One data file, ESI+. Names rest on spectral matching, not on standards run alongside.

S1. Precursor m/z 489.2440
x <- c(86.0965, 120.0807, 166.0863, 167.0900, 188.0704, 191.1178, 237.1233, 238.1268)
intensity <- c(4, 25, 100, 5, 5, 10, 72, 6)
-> Unassigned. RT = 0.9 min

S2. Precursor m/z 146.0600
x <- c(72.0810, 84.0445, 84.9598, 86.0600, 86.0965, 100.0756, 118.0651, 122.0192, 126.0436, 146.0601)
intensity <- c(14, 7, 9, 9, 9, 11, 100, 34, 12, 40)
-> Ion formula C9H8NO+; adduct and structure open. RT = 0.9 min

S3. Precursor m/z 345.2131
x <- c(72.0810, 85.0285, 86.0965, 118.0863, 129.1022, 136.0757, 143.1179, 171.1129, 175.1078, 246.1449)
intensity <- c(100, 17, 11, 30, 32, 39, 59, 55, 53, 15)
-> Peaks explained: 143.1179 C7H15N2O+, 72.0810 C4H10N+. Ion C15H29N4O5+, likely [M+H]+ of C15H28N4O5; structure open. Likely class: Polypeptides. RT = 0.9 min.
Structure candidates for C15H28N4O5 [M+H]+, most likely first: CCC(C)C(NC(=O)CN)C(=O)NC(C(=O)NCC(=O)O)C(C)C (in silico), p=0.07; CCC(C)C(N)C(=O)NCC(=O)NC(C(=O)NCC(=O)O)C(C)C (in silico), p=0.06; not listed, p=0.87

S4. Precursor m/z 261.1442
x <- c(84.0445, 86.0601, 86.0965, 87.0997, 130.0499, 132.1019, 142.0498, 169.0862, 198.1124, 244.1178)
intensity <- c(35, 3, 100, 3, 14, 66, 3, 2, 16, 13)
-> Main product ions: 198.1124 C10H16NO3+, 132.1019 C6H14NO2+, 86.0965 C5H12N+, 84.0445 C4H6NO+. Neutral formula C11H20N2O5 ([M+H]+); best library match gamma-Glutamylleucine, SMILES CC(C)CC(NC(=O)CCC(N)C(=O)O)C(=O)O. A positional isomer or stereoisomer could give the same spectrum. (Carboxylic acids and derivatives). RT = 0.9 min

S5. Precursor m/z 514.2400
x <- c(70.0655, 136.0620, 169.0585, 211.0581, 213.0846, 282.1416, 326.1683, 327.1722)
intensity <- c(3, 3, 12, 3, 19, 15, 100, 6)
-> Unknown. RT = 0.9 min

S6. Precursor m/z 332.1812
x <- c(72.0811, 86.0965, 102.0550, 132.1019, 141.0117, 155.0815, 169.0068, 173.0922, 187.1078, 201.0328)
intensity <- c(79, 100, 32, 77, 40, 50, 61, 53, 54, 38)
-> Main product ions: 187.1078 C8H15N2O3+, 173.0922 C7H13N2O3+, 155.0815 C7H11N2O2+, 132.1019 C6H14NO2+, 86.0965 C5H12N+, 72.0811 C4H10N+. Ion C14H26N3O6+, likely [M+H]+ of C14H25N3O6; structure open. RT = 0.9 min

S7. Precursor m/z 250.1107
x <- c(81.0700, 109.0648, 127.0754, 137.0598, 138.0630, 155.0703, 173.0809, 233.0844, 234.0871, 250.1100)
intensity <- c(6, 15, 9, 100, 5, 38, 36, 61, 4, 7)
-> Peaks explained: 233.0844 C10H17O4S+, 173.0809 C8H13O4+, 155.0703 C8H11O3+, 137.0598 C8H9O2+. Ion C10H20NO4S+, likely [M+NH4]+ of C10H16O4S; structure open. RT = 0.9 min

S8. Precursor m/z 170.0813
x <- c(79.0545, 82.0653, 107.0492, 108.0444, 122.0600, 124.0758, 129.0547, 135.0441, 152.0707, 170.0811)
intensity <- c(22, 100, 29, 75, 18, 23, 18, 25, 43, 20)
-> Assigned ions: 152.0707 C8H10NO2+, 108.0444 C6H6NO+, 82.0653 C5H8N+. Ion C8H12NO3+, likely [M+H]+ of C8H11NO3; structure open. RT = 0.9 min

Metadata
Source: Homo sapiens
Instrument: Q Exactive
Preparation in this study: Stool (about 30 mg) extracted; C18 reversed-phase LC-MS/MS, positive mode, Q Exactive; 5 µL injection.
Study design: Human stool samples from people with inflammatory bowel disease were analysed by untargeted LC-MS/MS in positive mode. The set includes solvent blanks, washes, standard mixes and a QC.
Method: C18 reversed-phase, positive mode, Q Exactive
Material: feces
Clinical group: inflammatory bowel disease
Dataset: SEED - Hyperbaric
